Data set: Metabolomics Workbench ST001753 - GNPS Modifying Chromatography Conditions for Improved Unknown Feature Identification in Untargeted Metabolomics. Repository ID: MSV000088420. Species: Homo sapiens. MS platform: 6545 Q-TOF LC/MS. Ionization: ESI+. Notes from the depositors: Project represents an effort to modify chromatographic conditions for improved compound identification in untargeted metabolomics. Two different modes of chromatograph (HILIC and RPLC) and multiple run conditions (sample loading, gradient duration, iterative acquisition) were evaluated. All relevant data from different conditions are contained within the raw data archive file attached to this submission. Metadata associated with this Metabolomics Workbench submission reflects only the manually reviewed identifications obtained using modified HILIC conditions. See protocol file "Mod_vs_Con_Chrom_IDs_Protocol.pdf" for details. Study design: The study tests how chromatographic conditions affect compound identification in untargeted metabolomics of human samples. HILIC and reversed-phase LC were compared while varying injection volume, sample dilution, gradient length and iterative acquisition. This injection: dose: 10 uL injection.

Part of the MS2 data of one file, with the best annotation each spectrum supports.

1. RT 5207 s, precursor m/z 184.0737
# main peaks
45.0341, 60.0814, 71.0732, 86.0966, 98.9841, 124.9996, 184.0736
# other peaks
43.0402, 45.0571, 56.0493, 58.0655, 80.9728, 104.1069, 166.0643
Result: The ion is C5H15NO4P+. May be an in-source fragment.
Peaks: 45.0341 C2H5O+; 60.0814 C3H10N+; 86.0966 C5H12N+ (loss of H3PO4); 98.9841 H4O4P+ (loss of C5H11N); 104.1069 C5H14NO+ (loss of HPO3); 124.9996 C2H6O4P+ (loss of C3H9N); 184.0736 C5H15NO4P+ precursor

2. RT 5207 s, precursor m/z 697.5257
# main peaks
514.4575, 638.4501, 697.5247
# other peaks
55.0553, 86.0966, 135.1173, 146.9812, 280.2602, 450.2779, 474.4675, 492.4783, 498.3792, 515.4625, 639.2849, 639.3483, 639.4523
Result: [M+Na]+ of SM 32:1;O2, C37H75N2O6P.
Peaks: 86.0966 C5H12N+; 146.9812 C2H5NaO4P+; 514.4575 C32H61NNaO2+; 638.4501 C34H66NNaO6P+ (loss of C3H9N); 697.5247 C37H75N2NaO6P+ precursor

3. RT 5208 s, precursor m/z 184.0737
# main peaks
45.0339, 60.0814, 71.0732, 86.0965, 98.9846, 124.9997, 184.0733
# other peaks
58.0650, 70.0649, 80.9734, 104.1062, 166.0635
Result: The ion is C5H15NO4P+. May be an in-source fragment.
Peaks: 45.0339 C2H5O+; 60.0814 C3H10N+; 86.0965 C5H12N+ (loss of H3PO4); 98.9846 H4O4P+ (loss of C5H11N); 104.1062 C5H14NO+ (loss of HPO3); 124.9997 C2H6O4P+ (loss of C3H9N); 166.0635 C5H13NO3P+ (loss of H2O); 184.0733 C5H15NO4P+ precursor

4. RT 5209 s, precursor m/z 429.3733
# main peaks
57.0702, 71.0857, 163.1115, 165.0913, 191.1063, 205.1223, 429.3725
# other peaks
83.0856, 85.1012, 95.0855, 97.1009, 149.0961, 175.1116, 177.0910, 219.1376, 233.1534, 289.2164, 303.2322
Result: The ion is C29H49O2+.
Peaks: 57.0702 C4H9+; 71.0857 C5H11+; 85.1012 C6H13+; 95.0855 C7H11+; 149.0961 C10H13O+; 163.1115 C11H15O+; 165.0913 C10H13O2+; 175.1116 C12H15O+; 177.0910 C11H13O2+; 191.1063 C12H15O2+; 205.1223 C13H17O2+; 219.1376 C14H19O2+; 233.1534 C15H21O2+; 429.3725 C29H49O2+ precursor

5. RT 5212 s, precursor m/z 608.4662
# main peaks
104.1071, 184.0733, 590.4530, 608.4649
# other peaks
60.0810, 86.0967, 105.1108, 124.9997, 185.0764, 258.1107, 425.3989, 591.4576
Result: Fragments are those of a lysophosphatidylcholine. Mass fits LPC 24:0, C32H66NO7P, as [M+H]+.
Peaks: 86.0967 C5H12N+; 104.1071 C5H14NO+; 184.0733 C5H15NO4P+; 590.4530 C32H65NO6P+ (loss of H2O); 608.4649 C32H67NO7P+ precursor

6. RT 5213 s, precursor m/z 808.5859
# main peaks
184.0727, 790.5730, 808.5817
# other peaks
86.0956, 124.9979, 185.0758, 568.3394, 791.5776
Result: [M+H]+ of PC 38:5, C46H82NO8P (rule-based lipid annotation). Only the total of carbons and double bonds is known.
Peaks: 184.0727 C5H15NO4P+; 790.5730 C46H81NO7P+ (loss of H2O); 808.5817 C46H83NO8P+ precursor

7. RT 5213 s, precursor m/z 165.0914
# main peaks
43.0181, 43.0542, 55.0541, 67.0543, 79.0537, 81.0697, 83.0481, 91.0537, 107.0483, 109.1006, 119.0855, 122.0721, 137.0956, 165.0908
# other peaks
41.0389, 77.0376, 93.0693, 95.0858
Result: The ion is C10H13O2+.
Peaks: 41.0389 C3H5+; 43.0181 C2H3O+; 43.0542 C3H7+; 55.0541 C4H7+; 67.0543 C5H7+ (loss of C5H6O2); 77.0376 C6H5+ (loss of C4H8O2); 79.0537 C6H7+ (loss of C4H6O2); 81.0697 C6H9+ (loss of C4H4O2); 83.0481 C5H7O+ (loss of C5H6O); 91.0537 C7H7+ (loss of C3H6O2); 93.0693 C7H9+ (loss of C3H4O2); 95.0858 C7H11+ (loss of C3H2O2); 107.0483 C7H7O+ (loss of C3H6O); 109.1006 C8H13+ (loss of C2O2); 119.0855 C9H11+ (loss of CH2O2); 122.0721 C8H10O+•; 137.0956 C9H13O+ (loss of CO); 165.0908 C10H13O2+ precursor

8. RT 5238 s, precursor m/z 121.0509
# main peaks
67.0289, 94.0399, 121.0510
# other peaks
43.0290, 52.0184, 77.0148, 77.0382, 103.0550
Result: [M+H]+ of Purine (C5H4N4); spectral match. c1ncc2nc[nH]c2n1.
Peaks: 52.0184 C3H2N+ (loss of C2H3N3); 67.0289 C3H3N2+ (loss of C2H2N2); 94.0399 C4H4N3+ (loss of HCN); 121.0510 C5H5N4+ precursor

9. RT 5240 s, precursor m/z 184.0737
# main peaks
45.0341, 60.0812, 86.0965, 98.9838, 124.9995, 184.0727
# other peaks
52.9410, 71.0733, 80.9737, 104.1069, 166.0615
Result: The ion is C5H15NO4P+. May be an in-source fragment.
Peaks: 45.0341 C2H5O+; 60.0812 C3H10N+; 86.0965 C5H12N+ (loss of H3PO4); 98.9838 H4O4P+ (loss of C5H11N); 104.1069 C5H14NO+ (loss of HPO3); 124.9995 C2H6O4P+ (loss of C3H9N); 184.0727 C5H15NO4P+ precursor

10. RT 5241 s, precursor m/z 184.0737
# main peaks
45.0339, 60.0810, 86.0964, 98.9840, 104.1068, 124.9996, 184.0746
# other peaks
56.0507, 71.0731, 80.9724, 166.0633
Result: The ion is C5H15NO4P+. May be an in-source fragment.
Peaks: 45.0339 C2H5O+; 60.0810 C3H10N+; 86.0964 C5H12N+ (loss of H3PO4); 98.9840 H4O4P+ (loss of C5H11N); 104.1068 C5H14NO+ (loss of HPO3); 124.9996 C2H6O4P+ (loss of C3H9N); 166.0633 C5H13NO3P+ (loss of H2O); 184.0746 C5H15NO4P+ precursor

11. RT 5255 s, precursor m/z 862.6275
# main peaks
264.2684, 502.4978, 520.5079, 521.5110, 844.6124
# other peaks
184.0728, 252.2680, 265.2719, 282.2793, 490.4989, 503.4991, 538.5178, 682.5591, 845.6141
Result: [M+H]+ of Hex2Cer 18:1;O2/16:0, C46H87NO13; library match, given at the level the spectrum supports.
Peaks: 252.2680 C17H34N+; 264.2684 C18H34N+; 282.2793 C18H36NO+; 490.4989 C33H64NO+; 502.4978 C34H64NO+; 520.5079 C34H66NO2+; 538.5178 C34H68NO3+; 682.5591 C40H76NO7+

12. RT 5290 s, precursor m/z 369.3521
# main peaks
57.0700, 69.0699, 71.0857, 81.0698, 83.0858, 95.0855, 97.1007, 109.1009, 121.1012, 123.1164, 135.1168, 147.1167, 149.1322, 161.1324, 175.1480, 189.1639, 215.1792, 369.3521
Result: The ion is C27H45+.
Peaks: 57.0700 C4H9+; 69.0699 C5H9+; 71.0857 C5H11+; 81.0698 C6H9+; 83.0858 C6H11+; 95.0855 C7H11+; 97.1007 C7H13+; 109.1009 C8H13+; 121.1012 C9H13+; 123.1164 C9H15+; 135.1168 C10H15+; 147.1167 C11H15+; 149.1322 C11H17+; 161.1324 C12H17+; 175.1480 C13H19+; 189.1639 C14H21+; 215.1792 C16H23+; 369.3521 C27H45+ precursor

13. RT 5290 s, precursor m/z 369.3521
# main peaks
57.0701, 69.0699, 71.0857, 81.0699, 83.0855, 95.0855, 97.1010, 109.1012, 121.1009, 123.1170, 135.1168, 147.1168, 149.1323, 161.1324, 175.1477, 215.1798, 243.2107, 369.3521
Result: The ion is C27H45+. Class: Steroids and steroid derivatives.
Peaks: 57.0701 C4H9+; 69.0699 C5H9+; 71.0857 C5H11+; 81.0699 C6H9+; 83.0855 C6H11+; 95.0855 C7H11+; 97.1010 C7H13+; 109.1012 C8H13+; 121.1009 C9H13+; 123.1170 C9H15+; 135.1168 C10H15+; 147.1168 C11H15+; 149.1323 C11H17+; 161.1324 C12H17+; 175.1477 C13H19+; 215.1798 C16H23+; 243.2107 C18H27+; 369.3521 C27H45+ precursor

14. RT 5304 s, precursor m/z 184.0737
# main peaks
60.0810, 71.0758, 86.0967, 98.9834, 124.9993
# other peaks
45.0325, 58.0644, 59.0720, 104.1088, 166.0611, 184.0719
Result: The ion is C5H15NO4P+.
Peaks: 45.0325 C2H5O+; 58.0644 C3H8N+; 60.0810 C3H10N+; 86.0967 C5H12N+ (loss of H3PO4); 98.9834 H4O4P+ (loss of C5H11N); 124.9993 C2H6O4P+ (loss of C3H9N); 184.0719 C5H15NO4P+ precursor

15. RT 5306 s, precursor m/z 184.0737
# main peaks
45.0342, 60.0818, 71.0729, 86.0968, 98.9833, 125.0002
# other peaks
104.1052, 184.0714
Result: The ion is C5H15NO4P+.
Peaks: 45.0342 C2H5O+; 86.0968 C5H12N+ (loss of H3PO4); 98.9833 H4O4P+ (loss of C5H11N); 125.0002 C2H6O4P+ (loss of C3H9N); 184.0714 C5H15NO4P+ precursor

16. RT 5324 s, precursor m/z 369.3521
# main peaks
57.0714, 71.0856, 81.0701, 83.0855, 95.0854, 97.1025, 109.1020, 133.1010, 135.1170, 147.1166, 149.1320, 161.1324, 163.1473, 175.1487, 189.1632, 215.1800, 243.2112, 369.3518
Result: The ion is C27H45+.
Peaks: 71.0856 C5H11+; 81.0701 C6H9+; 83.0855 C6H11+; 95.0854 C7H11+; 109.1020 C8H13+; 133.1010 C10H13+; 135.1170 C10H15+; 147.1166 C11H15+; 149.1320 C11H17+; 161.1324 C12H17+; 163.1473 C12H19+; 175.1487 C13H19+; 189.1632 C14H21+; 215.1800 C16H23+; 243.2112 C18H27+; 369.3518 C27H45+ precursor

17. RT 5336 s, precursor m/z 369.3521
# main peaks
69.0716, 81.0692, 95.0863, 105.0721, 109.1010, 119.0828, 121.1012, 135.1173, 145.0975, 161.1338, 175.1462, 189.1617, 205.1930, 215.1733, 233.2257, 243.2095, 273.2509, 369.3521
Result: The ion is C27H45+. Class: Steroids and steroid derivatives.
Peaks: 81.0692 C6H9+; 95.0863 C7H11+; 109.1010 C8H13+; 121.1012 C9H13+; 135.1173 C10H15+; 233.2257 C17H29+; 243.2095 C18H27+; 369.3521 C27H45+ precursor

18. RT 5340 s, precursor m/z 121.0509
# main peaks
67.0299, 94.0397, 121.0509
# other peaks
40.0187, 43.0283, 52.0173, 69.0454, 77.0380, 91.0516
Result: [M+H]+, C5H4N4, c1ncc2nc[nH]c2n1, Purine [level 2].
Peaks: 40.0187 C2H2N+ (loss of C3H3N3); 52.0173 C3H2N+ (loss of C2H3N3); 67.0299 C3H3N2+ (loss of C2H2N2); 94.0397 C4H4N3+ (loss of HCN); 121.0509 C5H5N4+ precursor

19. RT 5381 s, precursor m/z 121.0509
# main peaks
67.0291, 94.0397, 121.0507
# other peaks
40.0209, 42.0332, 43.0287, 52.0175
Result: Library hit: Purine; C5H4N4; [M+H]+; c1ncnc2[nH]cnc12.
Peaks: 52.0175 C3H2N+ (loss of C2H3N3); 67.0291 C3H3N2+ (loss of C2H2N2); 94.0397 C4H4N3+ (loss of HCN); 121.0507 C5H5N4+ precursor

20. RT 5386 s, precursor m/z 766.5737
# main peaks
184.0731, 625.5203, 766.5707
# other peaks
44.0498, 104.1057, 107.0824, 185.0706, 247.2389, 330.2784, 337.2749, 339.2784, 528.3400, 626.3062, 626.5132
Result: [M+H]+ of PC O-36:5, C44H80NO7P (rule-based lipid annotation).
Peaks: 184.0731 C5H15NO4P+; 625.5203 C41H69O4+; 766.5707 C44H81NO7P+ precursor

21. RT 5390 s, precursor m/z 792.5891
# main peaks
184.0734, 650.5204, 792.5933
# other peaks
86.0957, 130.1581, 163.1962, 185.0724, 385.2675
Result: [M+H]+ of PC O-38:6, C46H82NO7P (rule-based lipid annotation).
Peaks: 130.1581 C8H20N+; 184.0734 C5H15NO4P+; 792.5933 C46H83NO7P+ precursor

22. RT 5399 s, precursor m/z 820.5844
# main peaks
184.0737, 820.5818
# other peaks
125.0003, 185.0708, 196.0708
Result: C47H83NO8P+; most likely C47H82NO8P as [M+H]+. No structure assigned.
Peaks: 125.0003 C2H6O4P+; 184.0737 C5H15NO4P+; 820.5818 C47H83NO8P+ precursor

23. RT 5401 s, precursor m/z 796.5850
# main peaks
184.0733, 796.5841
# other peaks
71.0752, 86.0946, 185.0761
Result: C45H83NO8P+; most likely C45H82NO8P as [M+H]+. No structure assigned.
Peaks: 184.0733 C5H15NO4P+; 796.5841 C45H83NO8P+ precursor

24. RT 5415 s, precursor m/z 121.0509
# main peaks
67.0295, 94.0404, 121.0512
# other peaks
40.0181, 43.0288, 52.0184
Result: C5H4N4, seen as [M+H]+. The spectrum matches Purine, c1ncc2nc[nH]c2n1 (MSI level 2).
Peaks: 40.0181 C2H2N+ (loss of C3H3N3); 52.0184 C3H2N+ (loss of C2H3N3); 67.0295 C3H3N2+ (loss of C2H2N2); 94.0404 C4H4N3+ (loss of HCN); 121.0512 C5H5N4+ precursor

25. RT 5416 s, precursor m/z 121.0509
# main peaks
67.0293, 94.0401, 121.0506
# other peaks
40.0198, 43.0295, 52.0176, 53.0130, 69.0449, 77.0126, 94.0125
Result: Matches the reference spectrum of Purine. Formula C5H4N4, ion [M+H]+, structure c1ncc2nc[nH]c2n1.
Peaks: 52.0176 C3H2N+ (loss of C2H3N3); 67.0293 C3H3N2+ (loss of C2H2N2); 77.0126 C4HN2+ (loss of CH4N2); 94.0401 C4H4N3+ (loss of HCN); 121.0506 C5H5N4+ precursor

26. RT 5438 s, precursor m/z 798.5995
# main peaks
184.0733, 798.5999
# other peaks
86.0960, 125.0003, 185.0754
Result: Best ion formula, uncertain: C45H85NO8P+.
Peaks: 184.0733 C5H15NO4P+; 798.5999 C45H85NO8P+ precursor

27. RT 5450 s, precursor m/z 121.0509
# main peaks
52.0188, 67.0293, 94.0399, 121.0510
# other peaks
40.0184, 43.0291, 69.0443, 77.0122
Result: C5H4N4, seen as [M+H]+. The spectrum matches Purine, c1ncc2nc[nH]c2n1 (MSI level 2).
Peaks: 40.0184 C2H2N+ (loss of C3H3N3); 52.0188 C3H2N+ (loss of C2H3N3); 67.0293 C3H3N2+ (loss of C2H2N2); 94.0399 C4H4N3+ (loss of HCN); 121.0510 C5H5N4+ precursor

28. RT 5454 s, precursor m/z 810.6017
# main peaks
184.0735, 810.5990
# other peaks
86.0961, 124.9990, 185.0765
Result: [M+H]+ of PC 38:4, C46H84NO8P.
Peaks: 184.0735 C5H15NO4P+; 810.5990 C46H85NO8P+ precursor

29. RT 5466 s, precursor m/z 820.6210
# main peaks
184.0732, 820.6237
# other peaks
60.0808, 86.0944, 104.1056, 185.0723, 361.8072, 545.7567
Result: Level 3: PC O-40:6 | C48H86NO7P | [M+H]+. Sum composition; the individual chains are not resolved.
Peaks: 184.0732 C5H15NO4P+; 820.6237 C48H87NO7P+ precursor
